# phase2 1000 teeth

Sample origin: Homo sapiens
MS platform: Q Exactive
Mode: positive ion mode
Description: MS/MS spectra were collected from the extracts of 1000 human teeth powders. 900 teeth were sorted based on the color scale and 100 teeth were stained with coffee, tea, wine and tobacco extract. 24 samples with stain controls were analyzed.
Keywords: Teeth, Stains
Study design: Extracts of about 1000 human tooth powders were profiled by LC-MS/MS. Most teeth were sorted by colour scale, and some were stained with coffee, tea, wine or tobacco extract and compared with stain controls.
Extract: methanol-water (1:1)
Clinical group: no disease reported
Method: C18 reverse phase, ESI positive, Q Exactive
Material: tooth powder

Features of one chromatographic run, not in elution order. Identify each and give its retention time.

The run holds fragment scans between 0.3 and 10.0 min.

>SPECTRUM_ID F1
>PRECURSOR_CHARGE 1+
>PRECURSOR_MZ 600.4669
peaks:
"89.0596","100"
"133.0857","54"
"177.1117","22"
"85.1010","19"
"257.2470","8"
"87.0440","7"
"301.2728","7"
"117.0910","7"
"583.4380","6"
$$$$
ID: Polidocanol, C30H62O10, [M+NH4]+, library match (level 2). SMILES CCCCCCCCCCCCOCCOCCOCCOCCOCCOCCOCCOCCOCCO Chain, branch and double-bond positions are not determined. Retention 5.7 min.
Assigned peaks: 85.1010 C6H13+; 89.0596 C4H9O2+; 117.0910 C6H13O2+; 133.0857 C6H13O3+; 177.1117 C8H17O4+; 257.2470 C16H33O2+; 301.2728 C18H37O3+; 583.4380 C30H63O10+ loss of NH3

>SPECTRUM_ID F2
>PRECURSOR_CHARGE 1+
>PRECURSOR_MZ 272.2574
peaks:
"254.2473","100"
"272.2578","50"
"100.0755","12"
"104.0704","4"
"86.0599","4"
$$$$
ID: C16H34NO2+; most likely C16H33NO2 as [M+H]+. No structure assigned. Retention 4.1 min.
Ranked candidates for C16H33NO2 [M+H]+: 0.11 CCCCCCCCCCCCN1CCOC(O)C1 (in silico); 0.89 none of these
Assigned peaks: 86.0599 C4H8NO+; 100.0755 C5H10NO+; 104.0704 C4H10NO2+; 254.2473 C16H32NO+ loss of H2O; 272.2578 precursor

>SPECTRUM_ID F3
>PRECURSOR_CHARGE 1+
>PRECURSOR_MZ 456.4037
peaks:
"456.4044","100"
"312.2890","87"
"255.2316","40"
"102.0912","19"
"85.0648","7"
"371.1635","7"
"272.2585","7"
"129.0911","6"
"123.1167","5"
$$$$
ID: The ion is C27H54NO4+. Class: Fatty Acyls. Retention 5.2 min.
Assigned peaks: 85.0648 C5H9O+; 102.0912 C5H12NO+; 123.1167 C9H15+; 129.0911 C7H13O2+; 255.2316 C16H31O2+; 272.2585 C16H34NO2+; 312.2890 C19H38NO2+; 456.4044 precursor

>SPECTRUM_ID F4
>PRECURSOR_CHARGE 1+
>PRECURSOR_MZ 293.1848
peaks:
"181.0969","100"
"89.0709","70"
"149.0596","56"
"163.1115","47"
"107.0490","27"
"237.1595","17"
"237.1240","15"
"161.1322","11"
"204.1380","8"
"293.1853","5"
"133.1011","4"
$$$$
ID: The ion is C16H25N2O3+. Retention 4.2 min.
Assigned peaks: 89.0709 C3H9N2O+; 107.0490 C7H7O+; 133.1011 C10H13+; 149.0596 C9H9O2+; 161.1322 C12H17+; 163.1115 C11H15O+; 181.0969 C9H13N2O2+; 204.1380 C13H18NO+ loss of C3H7NO2; 237.1240 C12H17N2O3+ loss of C4H8; 237.1595 C13H21N2O2+ loss of C3H4O; 293.1853 precursor

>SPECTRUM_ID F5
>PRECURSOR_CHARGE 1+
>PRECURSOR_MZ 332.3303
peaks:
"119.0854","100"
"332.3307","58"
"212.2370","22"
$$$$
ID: The ion is C23H42N+. Retention 5.4 min.
Assigned peaks: 119.0854 C9H11+; 212.2370 C14H30N+; 332.3307 precursor

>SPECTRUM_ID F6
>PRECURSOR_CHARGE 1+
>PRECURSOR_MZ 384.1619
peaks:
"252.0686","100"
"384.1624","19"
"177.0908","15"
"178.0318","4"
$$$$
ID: C22H26NO3S+; most likely C22H25NO3S as [M+H]+. No structure assigned. Retention 5.3 min.
Assigned peaks: 177.0908 C11H13O2+; 178.0318 C9H8NOS+; 252.0686 C12H14NO3S+; 384.1624 precursor

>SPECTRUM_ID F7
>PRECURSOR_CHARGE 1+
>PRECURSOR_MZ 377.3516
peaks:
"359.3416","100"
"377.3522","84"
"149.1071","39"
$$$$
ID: C24H45N2O+; most likely C24H44N2O as [M+H]+. No structure assigned. Retention 5.9 min.
Assigned peaks: 149.1071 C9H13N2+; 359.3416 C24H43N2+ loss of H2O; 377.3522 precursor

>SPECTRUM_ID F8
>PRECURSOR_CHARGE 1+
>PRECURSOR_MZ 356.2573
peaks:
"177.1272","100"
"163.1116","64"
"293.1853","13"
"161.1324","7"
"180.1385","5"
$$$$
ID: Ion formula probably C23H34NO2+. Retention 3.7 min.
Assigned peaks: 161.1324 C12H17+; 163.1116 C11H15O+; 177.1272 C12H17O+; 180.1385 C11H18NO+

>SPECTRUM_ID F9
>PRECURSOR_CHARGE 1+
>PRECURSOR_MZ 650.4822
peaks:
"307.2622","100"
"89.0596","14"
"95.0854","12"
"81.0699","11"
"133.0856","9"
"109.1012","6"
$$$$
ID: C34H68NO10+; most likely C34H64O10 as [M+NH4]+. No structure assigned. Retention 6.4 min.
Ranked candidates for C34H64O10 [M+NH4]+: 0.19 CCCCCC=CCC=CCCCCCCCC(=O)OCCOCCOCCOCCOCCOCCOCCOCCO (in silico); 0.81 none of these
Assigned peaks: 81.0699 C6H9+; 95.0854 C7H11+; 109.1012 C8H13+; 307.2622 C20H35O2+

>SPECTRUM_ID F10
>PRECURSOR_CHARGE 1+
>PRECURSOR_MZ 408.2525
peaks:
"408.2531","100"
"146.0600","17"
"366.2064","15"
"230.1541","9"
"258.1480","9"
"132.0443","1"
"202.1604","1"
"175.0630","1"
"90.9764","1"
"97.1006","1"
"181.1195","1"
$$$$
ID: C26H34NO3+; most likely C26H33NO3 as [M+H]+. No structure assigned. Retention 4.9 min.
Assigned peaks: 97.1006 C7H13+; 132.0443 C8H6NO+; 146.0600 C9H8NO+; 230.1541 C15H20NO+; 258.1480 C16H20NO2+; 366.2064 C23H28NO3+ loss of C3H6; 408.2531 precursor

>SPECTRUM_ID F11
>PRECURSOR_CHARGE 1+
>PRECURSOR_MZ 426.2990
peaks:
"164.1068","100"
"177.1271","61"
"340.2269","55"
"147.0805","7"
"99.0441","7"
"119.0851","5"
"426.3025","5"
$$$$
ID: The ion is C27H40NO3+. Retention 6.2 min.
Assigned peaks: 99.0441 C5H7O2+; 119.0851 C9H11+; 147.0805 C10H11O+; 164.1068 C10H14NO+; 177.1271 C12H17O+; 340.2269 C22H30NO2+ loss of C5H10O; 426.3025 precursor

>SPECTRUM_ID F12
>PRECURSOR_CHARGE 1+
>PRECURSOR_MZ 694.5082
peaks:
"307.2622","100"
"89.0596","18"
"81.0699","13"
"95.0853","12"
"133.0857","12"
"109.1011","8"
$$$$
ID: C36H72NO11+; most likely C36H68O11 as [M+NH4]+. No structure assigned. Retention 6.4 min.
Ranked candidates for C36H68O11 [M+NH4]+: 0.22 CCCCCC=CCC=CCCCCCCCC(=O)OCCOCCOCCOCCOCCOCCOCCOCCOCCO (in silico); 0.78 none of these
Assigned peaks: 81.0699 C6H9+; 89.0596 C4H9O2+; 95.0853 C7H11+; 109.1011 C8H13+; 133.0857 C6H13O3+; 307.2622 C20H35O2+

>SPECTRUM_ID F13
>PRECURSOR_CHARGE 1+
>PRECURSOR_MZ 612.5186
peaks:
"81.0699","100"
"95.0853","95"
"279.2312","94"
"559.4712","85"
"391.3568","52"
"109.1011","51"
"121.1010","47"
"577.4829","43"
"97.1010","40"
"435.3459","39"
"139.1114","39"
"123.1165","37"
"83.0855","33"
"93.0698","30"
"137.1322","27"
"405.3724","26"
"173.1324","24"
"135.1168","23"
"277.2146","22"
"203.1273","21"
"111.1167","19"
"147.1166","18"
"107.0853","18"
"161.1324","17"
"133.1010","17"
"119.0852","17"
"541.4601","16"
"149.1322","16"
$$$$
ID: C36H70NO6+; most likely C36H66O6 as [M+NH4]+. No structure assigned. Retention 7.2 min.
Assigned peaks: 81.0699 C6H9+; 83.0855 C6H11+; 93.0698 C7H9+; 95.0853 C7H11+; 97.1010 C7H13+; 107.0853 C8H11+; 109.1011 C8H13+; 111.1167 C8H15+; 119.0852 C9H11+; 121.1010 C9H13+; 123.1165 C9H15+; 133.1010 C10H13+; 135.1168 C10H15+; 137.1322 C10H17+; 139.1114 C9H15O+; 147.1166 C11H15+; 149.1322 C11H17+; 161.1324 C12H17+; 173.1324 C13H17+; 203.1273 C10H19O4+; 277.2146 C18H29O2+; 279.2312 C18H31O2+; 391.3568 C26H47O2+; 405.3724 C27H49O2+; 541.4601 C36H61O3+ loss of H9NO3; 559.4712 C36H63O4+ loss of 2 H2O + NH3; 577.4829 C36H65O5+ loss of H2O + NH3

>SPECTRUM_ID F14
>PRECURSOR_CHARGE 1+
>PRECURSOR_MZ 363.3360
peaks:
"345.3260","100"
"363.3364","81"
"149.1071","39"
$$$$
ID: C23H43N2O+; most likely C23H42N2O as [M+H]+. No structure assigned. Retention 5.6 min.
Assigned peaks: 149.1071 C9H13N2+; 345.3260 C23H41N2+ loss of H2O; 363.3364 precursor

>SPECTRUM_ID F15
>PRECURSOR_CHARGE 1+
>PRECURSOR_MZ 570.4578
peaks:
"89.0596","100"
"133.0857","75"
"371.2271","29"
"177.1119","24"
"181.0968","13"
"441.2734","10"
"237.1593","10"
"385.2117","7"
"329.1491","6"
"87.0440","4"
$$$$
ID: C29H64NO9+; most likely C29H60O9 as [M+NH4]+. No structure assigned. Class: Organooxygen compounds. Retention 6.0 min.
Ranked candidates for C29H60O9 [M+NH4]+: 0.26 CCCCCCCCCCCC(C)OCCOCCOCCOCCOCCOCCOCCOCCO; 0.14 CCCCCCCCCCCCCOCCOCCOCCOCCOCCOCCOCCOCCO; 0.04 CCCCCCCCCCC(CC)OCCOCCOCCOCCOCCOCCOCCOCCO (in silico); 0.03 CCCCCCC(CCCCCC)OCCOCCOCCOCCOCCOCCOCCOCCO (in silico); 0.53 none of these
Assigned peaks: 87.0440 C4H7O2+; 89.0596 C4H9O2+; 133.0857 C6H13O3+; 177.1119 C8H17O4+; 371.2271 C16H35O9+

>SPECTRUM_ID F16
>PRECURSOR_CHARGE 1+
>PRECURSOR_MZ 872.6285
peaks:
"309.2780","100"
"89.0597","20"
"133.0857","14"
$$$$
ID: C44H90NO15+; most likely C44H86O15 as [M+NH4]+. No structure assigned. Retention 6.6 min.
Ranked candidates for C44H86O15 [M+NH4]+: 0.20 CCCCCCCCC=CCCCCCCCC(=O)OCCOCCOCCOCCOCCOCCOCCOCCOCCOCCOCCOCCOCCO (in silico); 0.80 none of these
Assigned peaks: 89.0597 C4H9O2+; 133.0857 C6H13O3+; 309.2780 C20H37O2+

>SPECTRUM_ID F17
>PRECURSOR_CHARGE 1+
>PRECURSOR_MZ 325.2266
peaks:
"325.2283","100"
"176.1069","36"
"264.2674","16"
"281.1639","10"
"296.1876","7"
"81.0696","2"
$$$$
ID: The ion is C21H29N2O+. Retention 5.3 min.
Assigned peaks: 81.0696 C6H9+; 176.1069 C11H14NO+; 281.1639 C18H21N2O+ loss of C3H8; 296.1876 C19H24N2O+•; 325.2283 precursor

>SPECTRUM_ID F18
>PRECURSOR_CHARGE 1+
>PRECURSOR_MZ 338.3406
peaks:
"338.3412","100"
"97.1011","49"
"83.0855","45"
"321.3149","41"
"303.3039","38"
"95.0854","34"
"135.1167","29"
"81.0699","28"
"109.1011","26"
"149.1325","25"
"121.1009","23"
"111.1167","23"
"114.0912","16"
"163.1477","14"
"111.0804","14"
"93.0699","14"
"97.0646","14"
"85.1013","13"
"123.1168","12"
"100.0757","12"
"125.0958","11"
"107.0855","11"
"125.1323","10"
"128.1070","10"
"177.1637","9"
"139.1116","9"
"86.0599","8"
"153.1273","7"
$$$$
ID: C22H44NO+; most likely C22H43NO as [M+H]+. No structure assigned. Class: Fatty Acyls. Retention 7.3 min.
Assigned peaks: 81.0699 C6H9+; 83.0855 C6H11+; 85.1013 C6H13+; 86.0599 C4H8NO+; 93.0699 C7H9+; 95.0854 C7H11+; 97.0646 C6H9O+; 97.1011 C7H13+; 100.0757 C5H10NO+; 107.0855 C8H11+; 109.1011 C8H13+; 111.0804 C7H11O+; 111.1167 C8H15+; 114.0912 C6H12NO+; 121.1009 C9H13+; 123.1168 C9H15+; 125.0958 C8H13O+; 125.1323 C9H17+; 128.1070 C7H14NO+; 135.1167 C10H15+; 139.1116 C9H15O+; 149.1325 C11H17+; 153.1273 C10H17O+; 163.1477 C12H19+; 177.1637 C13H21+; 303.3039 C22H39+ loss of H2O + NH3; 321.3149 C22H41O+ loss of NH3; 338.3412 precursor
